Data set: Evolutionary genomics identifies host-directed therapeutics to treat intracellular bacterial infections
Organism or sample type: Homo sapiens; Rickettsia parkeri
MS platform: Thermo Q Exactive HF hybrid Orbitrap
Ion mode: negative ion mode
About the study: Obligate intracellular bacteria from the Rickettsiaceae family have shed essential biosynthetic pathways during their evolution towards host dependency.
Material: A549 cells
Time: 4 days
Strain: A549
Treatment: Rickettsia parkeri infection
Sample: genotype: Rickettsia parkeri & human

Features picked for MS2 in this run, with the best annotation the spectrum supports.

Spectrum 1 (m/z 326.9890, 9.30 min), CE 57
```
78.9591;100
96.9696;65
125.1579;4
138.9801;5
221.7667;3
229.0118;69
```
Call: Composition C5H13O12P2-; not identified further.
Peaks: 78.9591: O3P- | 96.9696: H2O4P- | 138.9801: C2H4O5P- | 229.0118: C5H10O8P- (loss of H3PO4)

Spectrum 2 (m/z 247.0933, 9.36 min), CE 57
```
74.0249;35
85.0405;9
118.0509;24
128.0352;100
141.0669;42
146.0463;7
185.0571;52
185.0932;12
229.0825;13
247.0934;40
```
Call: Composition C9H15N2O6-; not identified further.
Peaks: 74.0249: C2H4NO2- | 85.0405: C3H5N2O- | 118.0509: C4H8NO3- | 128.0352: C5H6NO3- | 141.0669: C6H9N2O2- | 146.0463: C5H8NO4- | 185.0571: C7H9N2O4- (loss of C2H6O2) | 185.0932: C8H13N2O3- (loss of CH2O3) | 229.0825: C9H13N2O5- (loss of H2O) | 247.0934: precursor

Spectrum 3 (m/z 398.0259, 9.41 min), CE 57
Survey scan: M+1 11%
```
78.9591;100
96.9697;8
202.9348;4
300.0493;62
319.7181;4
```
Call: C8H18NO13P2-; most likely C8H19NO13P2 as [M-H]-. No structure assigned.
Peaks: 78.9591: O3P- | 96.9697: H2O4P- | 300.0493: C8H15NO9P- (loss of H3PO4)

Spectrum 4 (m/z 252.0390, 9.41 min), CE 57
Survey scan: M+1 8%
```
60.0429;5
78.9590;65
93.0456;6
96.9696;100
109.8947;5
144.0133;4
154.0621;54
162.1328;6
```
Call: Ion formula probably C6H11N3O6P-.
Peaks: 78.9590: O3P- | 93.0456: C5H5N2- | 96.9696: H2O4P- | 154.0621: C6H8N3O2- (loss of H3PO4)

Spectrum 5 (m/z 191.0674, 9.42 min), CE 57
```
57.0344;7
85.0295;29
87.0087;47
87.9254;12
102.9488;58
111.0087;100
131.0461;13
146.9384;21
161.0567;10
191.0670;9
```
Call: Composition C6H11N2O5-; not identified further. Likely class: Carboxylic acids and derivatives.
Peaks: 57.0344: C3H5O- | 85.0295: C4H5O2- | 87.0087: C3H3O3- | 111.0087: C5H3O3- (loss of CH8N2O2) | 131.0461: C4H7N2O3- (loss of C2H4O2) | 161.0567: C5H9N2O4- (loss of CH2O) | 191.0670: precursor

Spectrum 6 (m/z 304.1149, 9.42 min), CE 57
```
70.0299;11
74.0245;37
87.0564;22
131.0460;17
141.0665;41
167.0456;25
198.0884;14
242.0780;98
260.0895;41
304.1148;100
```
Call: C11H18N3O7-; most likely C11H19N3O7 as [M-H]-. No structure assigned.
Chance of each structure for C11H19N3O7 [M-H]-: Glu-Thr-Gly, CC(O)C(NC(=O)C(N)CCC(=O)O)C(=O)NCC(=O)O: 20% | gamma-Glu-Thr-Gly, CC(O)C(NC(=O)CCC(N)C(=O)O)C(=O)NCC(=O)O: 9% | other: 71%
Peaks: 70.0299: C3H4NO- | 74.0245: C2H4NO2- | 87.0564: C3H7N2O- | 131.0460: C4H7N2O3- | 141.0665: C6H9N2O2- | 167.0456: C7H7N2O3- | 198.0884: C8H12N3O3- | 242.0780: C9H12N3O5- (loss of C2H6O2) | 260.0895: C9H14N3O6- (loss of C2H4O) | 304.1148: precursor

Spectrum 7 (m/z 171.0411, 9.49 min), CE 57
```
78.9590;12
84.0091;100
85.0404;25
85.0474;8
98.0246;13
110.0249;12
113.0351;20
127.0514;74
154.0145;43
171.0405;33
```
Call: C6H7N2O4-; most likely C6H8N2O4 as [M-H]-. No structure assigned.
Chance of each structure for C6H8N2O4 [M-H]-: 2-amino-3-(5-oxo-2H-1,2-oxazol-3-yl)propanoic acid, NC(Cc1cc(=O)o[nH]1)C(=O)O: 24% | (3-amino-2,5-dioxopyrrolidin-1-yl)acetic acid, NC1CC(=O)N(CC(=O)O)C1=O: 21% | BIOYA, NC(Cn1ccc(=O)o1)C(=O)O: 9% | 3-(5-oxoisoxazolin-4-yl)-L-alanine, NC(Cc1c[nH]oc1=O)C(=O)O: 5% | 2-amino-3-(4-oxo-1,2-oxazol-3-yl)propanoic acid, NC(CC1=NOCC1=O)C(=O)O: 4% | other: 37%
Peaks: 84.0091: C3H2NO2- (loss of C3H5NO2) | 85.0404: C3H5N2O- (loss of C3H2O3) | 98.0246: C4H4NO2- (loss of C2H3NO2) | 110.0249: C5H4NO2- (loss of CH3NO2) | 113.0351: C4H5N2O2- (loss of C2H2O2) | 127.0514: C5H7N2O2- (loss of CO2) | 154.0145: C6H4NO4- (loss of NH3) | 171.0405: precursor

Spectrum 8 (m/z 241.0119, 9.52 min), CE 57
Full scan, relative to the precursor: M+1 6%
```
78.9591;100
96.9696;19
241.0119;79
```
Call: C6H10O8P-; most likely C6H11O8P as [M-H]-. No structure assigned.
Chance of each structure for C6H11O8P [M-H]-: Inositol cyclic phosphate, O=P1(O)OC2C(O)C(O)C(O)C(O)C2O1: 41% | O=C1COP(=O)(O)OCC(O)C(O)C1O: 4% | O=P1(O)OC2OC(C(O)CO)C(O)C2O1: 3% | other: 52%
Peaks: 78.9591: O3P- | 96.9696: H2O4P- | 241.0119: precursor

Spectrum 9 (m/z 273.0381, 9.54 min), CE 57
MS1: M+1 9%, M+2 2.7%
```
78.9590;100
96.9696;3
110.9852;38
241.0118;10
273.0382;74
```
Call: C7H14O9P-; most likely C7H15O9P as [M-H]-. No structure assigned.
Chance of each structure for C7H15O9P [M-H]-: COP(=O)(O)OC1C(O)C(O)C(O)C(O)C1O: 48% | COP(=O)(O)OC1OC(CO)C(O)C(O)C1O: 9% | COC1C(O)C(O)C(O)C(O)C1OP(=O)(O)O: 4% | other: 39%
Peaks: 78.9590: O3P- | 110.9852: CH4O4P- | 241.0118: C6H10O8P- (loss of CH4O) | 273.0382: precursor

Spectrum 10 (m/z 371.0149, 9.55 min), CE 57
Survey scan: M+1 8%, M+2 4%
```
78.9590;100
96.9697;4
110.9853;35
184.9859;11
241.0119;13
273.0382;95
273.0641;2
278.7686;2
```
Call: C7H17O13P2-; most likely C7H18O13P2 as [M-H]-. No structure assigned.
Peaks: 78.9590: O3P- | 110.9853: CH4O4P- | 184.9859: C3H6O7P- | 241.0119: C6H10O8P- | 273.0382: C7H14O9P- (loss of H3PO4)

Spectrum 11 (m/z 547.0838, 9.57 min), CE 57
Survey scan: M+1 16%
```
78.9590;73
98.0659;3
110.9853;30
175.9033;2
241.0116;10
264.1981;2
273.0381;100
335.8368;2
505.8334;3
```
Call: Composition C14H29O18P2-; not identified further.
Peaks: 78.9590: O3P- | 110.9853: CH4O4P- | 241.0116: C6H10O8P- | 273.0381: C7H14O9P-

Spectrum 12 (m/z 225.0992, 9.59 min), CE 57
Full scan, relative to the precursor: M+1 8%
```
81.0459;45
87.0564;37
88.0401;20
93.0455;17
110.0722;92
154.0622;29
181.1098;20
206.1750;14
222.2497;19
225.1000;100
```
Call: C9H13N4O3-; most likely C9H14N4O3 as [M-H]-. No structure assigned.
Chance of each structure for C9H14N4O3 [M-H]-: Alanylhistidine, CC(N)C(=O)NC(Cc1cnc[nH]1)C(=O)O: 42% | Carnosine, NCCC(=O)NC(Cc1cnc[nH]1)C(=O)O: 34% | other: 24%
Peaks: 81.0459: C4H5N2- | 87.0564: C3H7N2O- | 88.0401: C3H6NO2- | 93.0455: C5H5N2- | 110.0722: C5H8N3- | 154.0622: C6H8N3O2- (loss of C3H5NO) | 181.1098: C8H13N4O- (loss of CO2) | 225.1000: precursor

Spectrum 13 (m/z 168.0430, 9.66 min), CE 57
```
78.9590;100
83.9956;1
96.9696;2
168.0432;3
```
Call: C4H11NO4P-; most likely C4H12NO4P as [M-H]-. No structure assigned. Likely class: Organic phosphoric acids and derivatives.
Chance of each structure for C4H12NO4P [M-H]-: Demanyl phosphate, CN(C)CCOP(=O)(O)O: 11% | 2-(ethylamino)ethyl dihydrogen phosphate, CCNCCOP(=O)(O)O: 4% | 3-aminobutan-2-yl dihydrogen phosphate, CC(N)C(C)OP(=O)(O)O: 3% | other: 82%
Peaks: 78.9590: O3P- (loss of C4H11NO) | 168.0432: precursor

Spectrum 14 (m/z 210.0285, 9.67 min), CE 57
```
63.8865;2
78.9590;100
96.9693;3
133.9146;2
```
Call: C4H9N3O5P-; most likely C4H10N3O5P as [M-H]-. No structure assigned. Likely class: Carboxylic acids and derivatives.
Chance of each structure for C4H10N3O5P [M-H]-: Phosphocreatine, CN(CC(=O)O)C(=N)NP(=O)(O)O: 38% | phosphono 2-[carbamimidoyl(methyl)amino]acetate, CN(CC(=O)OP(=O)(O)O)C(=N)N: 9% | 3-[[amino-(phosphonoamino)methylidene]amino]propanoic acid, NC(=NCCC(=O)O)NP(=O)(O)O: 5% | other: 48%
Peaks: 78.9590: O3P-

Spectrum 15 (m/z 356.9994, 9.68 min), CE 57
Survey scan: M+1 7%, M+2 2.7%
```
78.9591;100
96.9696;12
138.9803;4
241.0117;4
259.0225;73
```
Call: C6H15O13P2-; most likely C6H16O13P2 as [M-H]-. No structure assigned.
Chance of each structure for C6H16O13P2 [M-H]-: O=P(O)(O)OCC(O)C(O)C(O)C(O)C(O)OP(=O)(O)O (in silico): 14% | O=P(O)(O)OCC(O)C(O)C(O)C(O)(O)COP(=O)(O)O (in silico): 3% | other: 83%
Peaks: 78.9591: O3P- | 96.9696: H2O4P- | 138.9803: C2H4O5P- | 259.0225: C6H12O9P- (loss of H3PO4)

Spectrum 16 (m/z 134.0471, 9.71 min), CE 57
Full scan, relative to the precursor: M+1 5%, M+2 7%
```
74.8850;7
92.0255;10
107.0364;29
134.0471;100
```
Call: Composition C5H4N5-; not identified further. May be an in-source fragment.
Peaks: 92.0255: C4H2N3- (loss of CH2N2) | 107.0364: C4H3N4- (loss of HCN) | 134.0471: precursor

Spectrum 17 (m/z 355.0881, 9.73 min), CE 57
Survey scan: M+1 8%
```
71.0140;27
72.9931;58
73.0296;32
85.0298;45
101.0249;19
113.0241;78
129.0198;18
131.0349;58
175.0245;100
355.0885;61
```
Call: C12H19O12-; most likely C12H20O12 as [M-H]-. No structure assigned.
Peaks: 71.0140: C3H3O2- | 72.9931: C2HO3- | 73.0296: C3H5O2- | 85.0298: C4H5O2- | 101.0249: C4H5O3- | 113.0241: C5H5O3- | 129.0198: C5H5O4- | 131.0349: C5H7O4- | 175.0245: C6H7O6- | 355.0885: precursor

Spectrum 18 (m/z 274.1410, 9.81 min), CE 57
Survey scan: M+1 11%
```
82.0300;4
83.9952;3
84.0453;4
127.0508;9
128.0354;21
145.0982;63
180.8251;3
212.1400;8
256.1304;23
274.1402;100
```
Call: Composition C11H20N3O5-; not identified further.
Peaks: 82.0300: C4H4NO- | 84.0453: C4H6NO- | 127.0508: C5H7N2O2- | 128.0354: C5H6NO3- | 145.0982: C6H13N2O2- | 212.1400: C10H18N3O2- (loss of CH2O3) | 256.1304: C11H18N3O4- (loss of H2O) | 274.1402: precursor

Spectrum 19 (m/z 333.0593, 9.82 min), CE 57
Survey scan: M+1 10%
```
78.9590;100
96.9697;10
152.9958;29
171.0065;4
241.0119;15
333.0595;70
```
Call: Composition C9H18O11P-; not identified further.
Peaks: 78.9590: O3P- | 96.9697: H2O4P- | 152.9958: C3H6O5P- | 171.0065: C3H8O6P- | 241.0119: C6H10O8P- (loss of C3H8O3) | 333.0595: precursor

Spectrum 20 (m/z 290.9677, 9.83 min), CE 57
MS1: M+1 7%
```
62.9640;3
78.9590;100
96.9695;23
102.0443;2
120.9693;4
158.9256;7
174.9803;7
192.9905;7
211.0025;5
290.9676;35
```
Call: C5H9O10P2-; most likely C5H10O10P2 as [M-H]-. No structure assigned.
Chance of each structure for C5H10O10P2 [M-H]-: 5-phospho-ribose cyclic-1,2-phosphate, O=P(O)(O)OCC1OC2OP(=O)(O)OC2C1O: 17% | O=C1COP(=O)(O)OP(=O)(O)OCC(O)C1O: 5% | other: 78%
Peaks: 78.9590: O3P- | 96.9695: H2O4P- | 120.9693: C2H2O4P- | 192.9905: C5H6O6P- (loss of H3PO4) | 290.9676: precursor

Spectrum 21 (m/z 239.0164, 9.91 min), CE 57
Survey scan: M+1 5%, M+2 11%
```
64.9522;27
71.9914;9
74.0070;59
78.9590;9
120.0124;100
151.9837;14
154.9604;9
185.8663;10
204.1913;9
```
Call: [M-H]-, C6H12N2O4S2, NC(CSSCC(N)C(=O)O)C(=O)O, Cystine [level 2].
Peaks: 64.9522: HS2- | 71.9914: C2H2NS- | 74.0070: C2H4NS- | 120.0124: C3H6NO2S- | 151.9837: C3H6NO2S2- (loss of C3H5NO2)

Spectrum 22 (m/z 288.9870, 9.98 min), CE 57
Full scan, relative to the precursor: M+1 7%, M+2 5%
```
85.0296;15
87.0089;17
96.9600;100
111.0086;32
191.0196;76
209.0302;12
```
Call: Composition C6H9O11S-; not identified further.
Peaks: 85.0296: C4H5O2- | 87.0089: C3H3O3- | 96.9600: HO4S- | 111.0086: C5H3O3- | 191.0196: C6H7O7- (loss of H2O4S) | 209.0302: C6H9O8- (loss of SO3)

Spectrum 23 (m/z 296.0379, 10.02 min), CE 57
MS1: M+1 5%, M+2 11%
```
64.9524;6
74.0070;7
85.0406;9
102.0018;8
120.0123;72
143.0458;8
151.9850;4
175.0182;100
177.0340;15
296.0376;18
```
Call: Tentative: Cystinylglycine (C8H15N3O5S2, [M-H]-), NC(CSSCC(N)C(=O)NCC(=O)O)C(=O)O, or a close isomer.
Peaks: 74.0070: C2H4NS- | 85.0406: C3H5N2O- | 102.0018: C3H4NOS- | 120.0123: C3H6NO2S- | 143.0458: C5H7N2O3- | 151.9850: C3H6NO2S2- | 175.0182: C5H7N2O3S- | 177.0340: C5H9N2O3S- | 296.0376: precursor

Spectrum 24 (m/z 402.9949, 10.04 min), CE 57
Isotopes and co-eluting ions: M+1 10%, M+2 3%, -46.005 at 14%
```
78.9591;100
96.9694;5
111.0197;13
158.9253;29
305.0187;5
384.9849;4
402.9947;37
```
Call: Composition C9H13N2O12P2-; not identified further.
Peaks: 78.9591: O3P- | 96.9694: H2O4P- | 111.0197: C4H3N2O2- | 305.0187: C9H10N2O8P- (loss of H3PO4) | 384.9849: C9H11N2O11P2- (loss of H2O) | 402.9947: precursor

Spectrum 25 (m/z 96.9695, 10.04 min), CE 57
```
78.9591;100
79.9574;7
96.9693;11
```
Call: Composition H2O4P-; not identified further. May be an in-source fragment.
Peaks: 78.9591: O3P- (loss of H2O) | 96.9693: precursor

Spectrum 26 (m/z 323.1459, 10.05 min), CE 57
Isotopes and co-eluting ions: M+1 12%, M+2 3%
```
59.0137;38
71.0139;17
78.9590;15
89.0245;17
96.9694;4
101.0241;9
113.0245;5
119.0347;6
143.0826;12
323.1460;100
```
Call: Composition C12H23N2O8-; not identified further.
Peaks: 59.0137: C2H3O2- | 71.0139: C3H3O2- | 89.0245: C3H5O3- | 101.0241: C4H5O3- | 113.0245: C5H5O3- | 119.0347: C4H7O4- | 143.0826: C6H11N2O2- | 323.1460: precursor

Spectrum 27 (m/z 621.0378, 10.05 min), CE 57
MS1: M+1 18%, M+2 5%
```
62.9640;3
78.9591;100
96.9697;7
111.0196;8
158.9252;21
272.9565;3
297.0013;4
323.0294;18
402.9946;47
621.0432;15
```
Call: C17H23N2O19P2-; most likely C17H24N2O19P2 as [M-H]-. No structure assigned.
Chance of each structure for C17H24N2O19P2 [M-H]-: CC(=O)OC1C(C(=O)O)OC(OP(=O)(O)OP(=O)(O)OCC2OC(n3ccc(=O)[nH]c3=O)C(O)C2O)C(O)C1O (in silico): 7% | CC(=O)OC1C(OP(=O)(O)OP(=O)(O)OCC2OC(n3ccc(=O)[nH]c3=O)C(O)C2O)OC(C(=O)O)C(O)C1O (in silico): 6% | CC(=O)OC1C(O)C(OP(=O)(O)OP(=O)(O)OCC2OC(n3ccc(=O)[nH]c3=O)C(O)C2O)OC(C(=O)O)C1O (in silico): 4% | other: 83%
Peaks: 78.9591: O3P- | 96.9697: H2O4P- | 111.0196: C4H3N2O2- | 402.9946: C9H13N2O12P2- | 621.0432: precursor

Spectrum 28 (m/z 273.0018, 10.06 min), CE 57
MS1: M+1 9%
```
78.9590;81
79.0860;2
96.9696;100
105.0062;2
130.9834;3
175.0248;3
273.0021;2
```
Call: C6H10O10P-; most likely C6H11O10P as [M-H]-. No structure assigned.
Chance of each structure for C6H11O10P [M-H]-: glucuronic acid 1-phosphate, O=C(O)C1OC(OP(=O)(O)O)C(O)C(O)C1O: 12% | 6-phospho-2-dehydro-gluconate, O=C(O)C(=O)C(O)C(O)C(O)COP(=O)(O)O: 10% | 2,3,4-trihydroxy-6-oxo-5-phosphonooxyhexanoic acid, O=CC(OP(=O)(O)O)C(O)C(O)C(O)C(=O)O: 6% | 4,5,6-trihydroxy-2-oxo-3-phosphonooxyhexanoic acid, O=C(O)C(=O)C(OP(=O)(O)O)C(O)C(O)CO: 4% | other: 68%
Peaks: 78.9590: O3P- | 96.9696: H2O4P- | 273.0021: precursor

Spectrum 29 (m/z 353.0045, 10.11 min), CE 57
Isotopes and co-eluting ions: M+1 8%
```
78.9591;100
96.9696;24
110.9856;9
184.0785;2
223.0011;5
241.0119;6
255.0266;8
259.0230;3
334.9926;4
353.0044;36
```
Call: C7H15O12P2-; most likely C7H16O12P2 as [M-H]-. No structure assigned.
Chance of each structure for C7H16O12P2 [M-H]-: COP(=O)(O)OC1C(O)C(O)C(O)C(O)C1OP(=O)(O)O (in silico): 7% | COC1C(O)C(O)C(OP(=O)(O)O)C(O)C1OP(=O)(O)O: 6% | COP(=O)(O)OC1C(O)C(O)C(OP(=O)(O)O)C(O)C1O (in silico): 4% | COP(=O)(O)OC1C(O)C(O)C(O)C(OP(=O)(O)O)C1O (in silico): 3% | other: 80%
Peaks: 78.9591: O3P- | 96.9696: H2O4P- | 110.9856: CH4O4P- | 223.0011: C6H8O7P- | 241.0119: C6H10O8P- | 255.0266: C7H12O8P- (loss of H3PO4) | 353.0044: precursor
